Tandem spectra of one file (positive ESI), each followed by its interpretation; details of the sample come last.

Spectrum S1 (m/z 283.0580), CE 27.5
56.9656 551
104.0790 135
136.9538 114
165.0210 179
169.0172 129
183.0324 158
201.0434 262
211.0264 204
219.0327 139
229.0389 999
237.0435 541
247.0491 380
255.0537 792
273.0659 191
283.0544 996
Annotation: No confident match or formula.

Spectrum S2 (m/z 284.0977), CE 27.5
53.0395 76 C4H5+
55.0187 84 C3H3O+
57.0343 65 C3H5O+
61.0293 79 C2H5O2+
69.0343 362 C4H5O+
71.0498 59 C4H7O+
73.0292 121 C3H5O2+
81.0342 332 C5H5O+
85.0290 922 C4H5O2+
87.0084 420 C3H3O3+
97.0290 574 C5H5O2+
99.0445 207 C5H7O2+
105.0187 630 C3H5O4+
108.0448 90
109.0288 335 C6H5O2+
117.0185 50 C4H5O4+
127.0391 999 C6H7O3+
145.0496 802 C6H9O4+
159.0288 284 C6H7O5+
231.0499 293 C9H11O7+ loss of 2 H2O + NH3
249.0600 92 C9H13O8+ loss of H2O + NH3
284.0974 56 precursor
Annotation: Likely formula C9H14O9 ([M+NH4]+, ion C9H18NO9+). (p = 0.97).
Ranked candidates for C9H14O9 [M+NH4]+: O=C(O)CC(=O)OCC1OC(O)C(O)C(O)C1O, p=0.38; not listed, p=0.62

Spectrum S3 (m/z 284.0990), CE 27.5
98.9758 46
116.9862 31
135.0303 46 C5H3N4O+
152.0567 999 C5H6N5O+
153.0409 53 C5H5N4O2+
261.0307 32
Annotation: Likely formula C10H13N5O5 ([M+H]+, ion C10H14N5O5+). Likely class: Purine nucleosides. (p = 0.98).
Ranked candidates for C10H13N5O5 [M+H]+: Guanosine, Nc1nc2c(ncn2C2OC(CO)C(O)C2O)c(=O)[nH]1, p=0.43; not listed, p=0.57

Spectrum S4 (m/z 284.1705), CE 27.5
56.9656 38
57.0344 41 C3H5O+
61.0292 68 C2H5O2+
69.0342 121 C4H5O+
69.0707 182 C5H9+
81.0343 42 C5H5O+
85.0291 737 C4H5O2+
87.0811 999 C5H11O+
97.0290 152 C5H5O2+
109.0290 49 C6H5O2+
127.0393 130 C6H7O3+
145.0496 197 C6H9O4+
163.0603 74
261.0557 43
279.0653 34
Annotation: Likely formula C11H22O7 ([M+NH4]+, ion C11H26NO7+). (p = 0.98).

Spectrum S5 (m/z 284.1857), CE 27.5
93.0704 52 C7H9+
108.0811 95 C7H10N+
122.0966 75 C8H12N+
135.1167 39
136.1121 33
150.1278 129 C10H16N+
151.1356 67
178.1591 44 C12H20N+
210.1486 36
240.1593 999 C13H22NO3+ loss of C2H4O
241.1635 35
242.1751 48 C13H24NO3+ loss of C2H2O
284.1856 704 precursor
Annotation: The ion is C15H26NO4+. (p = 0.98).

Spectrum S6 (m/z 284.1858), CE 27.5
81.0341 39
93.0704 44 C7H9+
107.0860 32
108.0813 73 C7H10N+
122.0967 63 C8H12N+
135.1170 41 C10H15+
150.1278 106 C10H16N+
151.1357 76
178.1591 48 C12H20N+
210.1491 34
240.1593 999 C13H22NO3+ loss of C2H4O
241.1626 32
242.1750 50 C13H24NO3+ loss of C2H2O
284.1855 703 precursor
Annotation: The ion is C15H26NO4+. (p = 0.98).

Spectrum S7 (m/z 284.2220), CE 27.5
57.0343 18 C3H5O+
61.0292 26 C2H5O2+
81.0341 44 C5H5O+
81.0705 21 C6H9+
82.0658 45 C5H8N+
85.0290 19 C4H5O2+
93.0706 21 C7H9+
95.0861 17 C7H11+
100.0761 122 C5H10NO+
107.0858 18 C8H11+
108.0811 90 C7H10N+
111.0807 27 C7H11O+
126.0915 135 C7H12NO+
136.0758 18 C8H10NO+
153.1274 45 C10H17O+
154.0861 59 C8H12NO2+
154.1222 22 C9H16NO+
193.1222 16
234.1846 22 C15H24NO+ loss of CH6O2
252.1957 352 C15H26NO2+ loss of CH4O
253.1995 18
284.2218 999 precursor
Annotation: The ion is C16H30NO3+. (p = 0.99).

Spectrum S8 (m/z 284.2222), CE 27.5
57.0344 43 C3H5O+
61.0293 32 C2H5O2+
67.0551 39 C5H7+
79.0549 37 C6H7+
81.0342 98 C5H5O+
81.0705 43 C6H9+
82.0658 50 C5H8N+
83.0862 32 C6H11+
85.0291 77 C4H5O2+
91.0547 39 C7H7+
93.0705 34 C7H9+
95.0497 30 C6H7O+
100.0761 80 C5H10NO+
108.0812 65 C7H10N+
111.0808 30 C7H11O+
126.0915 107 C7H12NO+
153.1274 43 C10H17O+
154.0863 42 C8H12NO2+
193.1222 80
211.1329 48 C12H19O3+ loss of C4H11N
252.1958 332 C15H26NO2+ loss of CH4O
284.2218 999 precursor
Annotation: The ion is C16H30NO3+. (p = 0.99).

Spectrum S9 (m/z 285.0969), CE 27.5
50.0504 42
65.0395 101 C5H5+
67.0551 41 C5H7+
73.0292 112 C3H5O2+
81.0705 70 C6H9+
83.0494 48 C5H7O+
91.0548 86 C7H7+
99.0443 44 C5H7O2+
107.0498 61 C7H7O+
121.0287 999 C7H5O2+
123.0451 58 C7H7O2+
124.0395 229
133.1013 51 C10H13+
151.0399 49 C8H7O3+
153.0548 755 C8H9O3+
218.7773 48
Annotation: Likely formula C13H16O7 ([M+H]+, ion C13H17O7+). Likely class: Organooxygen compounds. (p = 0.97).
Ranked candidates for C13H16O7 [M+H]+: COC(=O)c1ccccc1OC1OCC(O)C(O)C1O, p=0.30; COC(=O)c1ccccc1OC1OC(CO)C(O)C1O (in silico), p=0.09; not listed, p=0.61

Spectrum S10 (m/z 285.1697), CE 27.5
57.0342 127 C3H5O+
67.0551 148 C5H7+
69.0343 511 C4H5O+
81.0342 211 C5H5O+
81.0706 234 C6H9+
83.0497 165 C5H7O+
85.0290 711 C4H5O2+
93.0704 233 C7H9+
99.0445 406 C5H7O2+
107.0858 327 C8H11+
109.0651 340 C7H9O+
109.1016 548 C8H13+
123.1170 520 C9H15+
125.0960 188 C8H13O+
135.1168 182 C10H15+
145.0495 172 C6H9O4+
151.1118 344 C10H15O+
153.1271 211 C10H17O+
169.1223 999 C10H17O2+
249.1485 127 C15H21O3+ loss of 2 H2O
267.1591 455 C15H23O4+ loss of H2O
285.1695 599 precursor
Annotation: Best ion formula, uncertain: C15H25O5+. (p = 0.59).

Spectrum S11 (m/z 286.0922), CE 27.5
69.0343 33
85.0291 113 C4H5O2+
110.0716 56
124.0395 999 C6H6NO2+
Annotation: The ion is C12H16NO7+. (p = 1.00).
Ranked candidates for C12H16NO7 [M]+: N-Glucosylnicotinate, O=C(O)c1ccc[n+](C2OC(CO)C(O)C(O)C2O)c1, p=0.42; not listed, p=0.58

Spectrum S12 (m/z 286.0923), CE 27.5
62.0609 31
69.0344 36
85.0291 125 C4H5O2+
93.0552 52 C3H9O3+
97.0290 32
124.0396 999 C6H6NO2+
Annotation: The ion is C12H16NO7+. (p = 1.00).
Ranked candidates for C12H16NO7 [M]+: N-Glucosylnicotinate, O=C(O)c1ccc[n+](C2OC(CO)C(O)C(O)C2O)c1, p=0.42; not listed, p=0.58

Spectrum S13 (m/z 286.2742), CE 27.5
57.0708 146 C4H9+
71.0863 65 C5H11+
85.1018 38
95.0861 44 C7H11+
227.2005 999 C14H27O2+ loss of C3H9N
228.2041 42
268.2634 85 C17H34NO+ loss of H2O
286.2740 387 precursor
Annotation: The ion is C17H36NO2+. (p = 1.00).
Ranked candidates for C17H36NO2 [M]+: 2-dodecanoyloxyethyl(trimethyl)azanium, CCCCCCCCCCCC(=O)OCC[N+](C)(C)C, p=0.36; not listed, p=0.64

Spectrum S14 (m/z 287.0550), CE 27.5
68.9979 219 C3HO2+
94.0657 48
111.0079 65 C5H3O3+
122.0602 97
140.0706 148
145.0651 34
148.0755 134
171.0441 144 C11H7O2+
173.0598 62 C11H9O2+
175.0385 34 C10H7O3+
185.0594 32 C12H9O2+
199.0390 252 C12H7O3+ loss of C3H4O3
201.0546 89 C12H9O3+ loss of C3H2O3
203.0341 65 C11H7O4+ loss of C4H4O2
213.0547 110 C13H9O3+ loss of C2H2O3
217.0495 114 C12H9O4+ loss of C3H2O2
219.0651 94
227.0339 57 C13H7O4+ loss of C2H4O2
241.0493 103 C14H9O4+ loss of CH2O2
245.0445 229 C13H9O5+ loss of C2H2O
269.0443 89 C15H9O5+ loss of H2O
287.0548 999 precursor
Annotation: The ion is C15H11O6+. (p = 1.00).

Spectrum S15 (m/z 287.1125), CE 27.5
55.0186 64 C3H3O+
55.0551 210 C4H7+
67.0550 96 C5H7+
79.0548 76 C6H7+
83.0498 275 C5H7O+
101.0602 209 C5H9O2+
111.0444 618 C6H7O2+
129.0547 125 C6H9O3+
131.0856 151 C10H11+
135.0804 126 C9H11O+
139.0390 321 C7H7O3+
157.0497 170 C7H9O4+
159.0805 194 C11H11O+
177.0910 254 C11H13O2+
185.0446 84 C8H9O5+
187.0752 223 C12H11O2+
205.0859 267 C12H13O3+ loss of CH6O4
215.0703 106 C13H11O3+ loss of H8O4
223.0964 999 C12H15O4+ loss of CH2O2 + H2O
233.0808 187 C13H13O4+ loss of 3 H2O
251.0913 244 C13H15O5+ loss of 2 H2O
269.1021 190 C13H17O6+ loss of H2O
Annotation: Likely formula C13H18O7 ([M+H]+, ion C13H19O7+). (p = 0.95).

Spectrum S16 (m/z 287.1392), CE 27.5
68.9979 218 C3HO2+
69.0707 159 C5H9+
94.0657 384 C6H8N+
95.0497 65 C6H7O+
111.0080 67 C5H3O3+
112.0760 67 C6H10NO+
118.0653 86 C8H8N+
122.0603 767 C7H8NO+
140.0706 999 C7H10NO2+
146.0600 95 C9H8NO+
148.0757 987 C9H10NO+
171.0441 140 C11H7O2+
173.0598 66 C11H9O2+
199.0390 208 C12H7O3+ loss of C4H12N2
201.0549 76 C12H9O3+ loss of C4H10N2
213.0545 86 C13H9O3+ loss of C3H10N2
217.0497 99
219.0653 97
241.0499 88
245.0446 196
269.0443 73
287.1388 155 precursor
Annotation: Likely formula C16H18N2O3 ([M+H]+, ion C16H19N2O3+). (p = 0.71).

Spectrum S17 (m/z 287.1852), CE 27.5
55.0551 183 C4H7+
57.0343 218 C3H5O+
67.0551 640 C5H7+
69.0707 257 C5H9+
79.0550 355 C6H7+
81.0706 786 C6H9+
83.0861 136 C6H11+
91.0546 162 C7H7+
93.0704 668 C7H9+
95.0861 229 C7H11+
97.0653 184 C6H9O+
107.0859 287 C8H11+
121.1015 286 C9H13+
135.1171 121 C10H15+
149.1328 481 C11H17+
153.0186 122
159.1168 297 C12H15+
177.1278 159 C12H17O+
195.1384 154 C12H19O2+ loss of C3H8O3
199.0382 135
244.1697 162
269.1747 999 C15H25O4+ loss of H2O
Annotation: The ion is C15H27O5+. (p = 0.97).

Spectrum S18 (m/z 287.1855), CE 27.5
55.0551 172 C4H7+
57.0343 177 C3H5O+
67.0551 636 C5H7+
69.0707 243 C5H9+
79.0550 332 C6H7+
81.0706 810 C6H9+
83.0862 161 C6H11+
91.0548 172 C7H7+
93.0705 613 C7H9+
95.0861 214 C7H11+
97.0653 150 C6H9O+
107.0860 340 C8H11+
111.0808 83 C7H11O+
121.1015 228 C9H13+
131.0857 107 C10H11+
133.1013 104 C10H13+
135.1165 97 C10H15+
149.1325 505 C11H17+
159.1170 177 C12H15+
177.1270 129 C12H17O+
195.1384 219 C12H19O2+ loss of C3H8O3
269.1749 999 C15H25O4+ loss of H2O
Annotation: The ion is C15H27O5+. (p = 0.97).

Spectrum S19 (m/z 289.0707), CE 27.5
107.0495 52 C7H7O+
121.0285 35 C7H5O2+
123.0443 274 C7H7O2+
139.0390 999 C7H7O3+
149.0233 124 C8H5O3+
151.0390 101 C8H7O3+
153.0182 33 C7H5O4+
163.0391 119 C9H7O3+
205.0497 97 C11H9O4+ loss of C4H4O2
215.0703 142 C13H11O3+ loss of C2H2O3
243.0653 179 C14H11O4+ loss of CH2O2
271.0602 89 C15H11O5+ loss of H2O
289.0707 210 precursor
Annotation: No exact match. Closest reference: 5,7-dihydroxy-2-(2,3,4-trihydroxyphenyl)chromen-4-one, O=c1cc(-c2ccc(O)c(O)c2O)oc2cc(O)cc(O)c12 ([M+H]+ 303.0499), shifted by -13.9793 (+H2 -O). That gives C15H12O6 ([M+H]+). The link is tentative.

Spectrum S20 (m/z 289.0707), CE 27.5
111.0080 50 C5H3O3+
139.0390 999 C7H7O3+
151.0390 68 C8H7O3+
163.0390 158 C9H7O3+
205.0497 64 C11H9O4+ loss of C4H4O2
289.0706 321 precursor
Annotation: The ion is C15H13O6+. Likely class: Flavonoids. (p = 1.00).
Ranked candidates: Epigallocatechin, Oc1cc(O)c2c(c1)OC(c1cc(O)c(O)c(O)c1)C(O)C2 as [M+H-H2O]+, p=0.30; O=C1C=CC(C2Oc3cc(O)cc(O)c3CC2O)=CC1=O as [M+H]+, p=0.10; not listed, p=0.60

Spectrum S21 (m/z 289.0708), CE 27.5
68.9978 31
111.0081 44
123.0444 34
139.0390 999 C7H7O3+
151.0391 112 C8H7O3+
163.0390 128 C9H7O3+
179.0340 51
205.0497 156 C11H9O4+ loss of C4H4O2
289.0704 278 precursor
Annotation: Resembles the [M+H]+ spectrum of Epigallocatechin (Oc1cc(O)c2c(c1)OC(c1cc(O)c(O)c(O)c1)C(O)C2, m/z 307.0812); the precursor differs by -H2O. Ion formula C15H13O6+. The link is tentative.

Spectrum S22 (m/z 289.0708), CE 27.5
111.0080 39
123.0443 40
139.0389 999 C7H7O3+
149.0596 34
151.0391 110 C8H7O3+
163.0391 134 C9H7O3+
179.0339 53
205.0496 156 C11H9O4+ loss of C4H4O2
289.0706 265 precursor
Annotation: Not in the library, but it fragments like Epigallocatechin (Oc1cc(O)c2c(c1)OC(c1cc(O)c(O)c(O)c1)C(O)C2) offset by -18.0106 = -H2O. Ion formula C15H13O6+. The scaffold is a hypothesis.

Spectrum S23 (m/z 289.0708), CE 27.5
121.0286 31
123.0445 39 C7H7O2+
139.0390 999 C7H7O3+
150.0913 36
151.0391 101 C8H7O3+
163.0391 89 C9H7O3+
179.0340 41
205.0497 111
289.0706 229 precursor
Annotation: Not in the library, but it fragments like teadenol A (C=C1C=C(C(=O)O)OC2Cc3c(O)cc(O)cc3OC12) offset by +12.0000 = +C. So [M+H]+ of C15H12O6. The link is tentative.

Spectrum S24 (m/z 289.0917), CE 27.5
79.0548 144 C6H7+
91.0548 282 C7H7+
103.0546 408 C8H7+
105.0702 199 C8H9+
111.0444 176 C6H7O2+
121.0650 155 C8H9O+
123.0443 155 C7H7O2+
131.0491 203 C9H7O+
139.0389 999 C7H7O3+
149.0598 158 C9H9O2+
163.0754 449 C10H11O2+
165.0548 167 C9H9O3+
167.0703 343 C9H11O3+
171.0806 146
189.0909 223
191.0702 189 C11H11O3+ loss of CH6O5
209.0808 645 C11H13O4+ loss of CH4O4
217.0860 281
235.0964 324
253.0709 146 C12H13O6+ loss of 2 H2O
253.1068 173
271.0811 222 C12H15O7+ loss of H2O
Annotation: The ion is C12H17O8+. (p = 0.99).

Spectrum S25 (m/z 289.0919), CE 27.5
53.0395 93 C4H5+
69.0343 81 C4H5O+
71.0500 70 C4H7O+
81.0342 186 C5H5O+
85.0291 80 C4H5O2+
97.0290 71 C5H5O2+
99.0446 168 C5H7O2+
109.0288 243 C6H5O2+
127.0392 999 C6H7O3+
139.0390 86 C7H7O3+
Annotation: The ion is C12H17O8+. (p = 1.00).

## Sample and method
Organism listed for the study: Ardisia japonica
Mass spectrometer: Q Exactive
Data set: Reference metabolome of Ardisia japonica, several tissues, redundant spectra removed
